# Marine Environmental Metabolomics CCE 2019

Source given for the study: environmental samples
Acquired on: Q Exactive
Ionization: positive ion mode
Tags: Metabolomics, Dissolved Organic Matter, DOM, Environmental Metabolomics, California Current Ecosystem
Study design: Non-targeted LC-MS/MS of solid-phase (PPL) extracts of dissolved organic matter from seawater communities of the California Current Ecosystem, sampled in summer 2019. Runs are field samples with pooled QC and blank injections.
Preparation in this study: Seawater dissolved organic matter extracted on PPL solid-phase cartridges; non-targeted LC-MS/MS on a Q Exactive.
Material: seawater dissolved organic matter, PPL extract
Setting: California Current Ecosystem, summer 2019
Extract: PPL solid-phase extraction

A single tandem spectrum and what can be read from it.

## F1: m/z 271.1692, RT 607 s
271.1698|999 (precursor); 254.1127|158; 253.1591|237 (C18H21O+ (H2O lost)); 253.1223|70; 229.1586|97 (C16H21O+ (C2H2O lost)); 229.1228|67 (C15H17O2+ (C3H6 lost)); 225.1637|224 (C17H21+ (CH2O2 lost)); 217.1587|75 (C15H21O+ (C3H2O lost)); 215.1068|99 (C14H15O2+ (C4H8 lost)); 213.1278|75 (C15H17O+ (C3H6O lost)); 211.1481|159 (C16H19+ (C2H4O2 lost)); 211.1130|92 (C15H15O+ (C3H8O lost)); 197.1328|108 (C15H17+ (C3H6O2 lost)); 187.1122|86 (C13H15O+ (C5H8O lost)); 185.1328|71 (C14H17+ (C4H6O2 lost)); 183.1169|105 (C14H15+ (C4H8O2 lost)); 173.0961|68; 171.1166|95 (C13H15+ (C5H8O2 lost)); 169.1009|96 (C13H13+ (C5H10O2 lost)); 161.0961|262 (C11H13O+ (C7H10O lost)); 159.1171|89 (C12H15+ (C6H8O2 lost)); 157.1014|107; 145.1012|78; 133.1013|123 (C10H13+ (C8H10O2 lost)); 119.0859|67 (C9H11+ (C9H12O2 lost)); 109.1017|67 (C8H13+ (C10H10O2 lost)); 95.0862|101 (C7H11+ (C11H12O2 lost)); 81.0703|74 (C6H9+ (C12H14O2 lost))

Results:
F1 (271.1692): Composition C18H23O2+; not identified further.
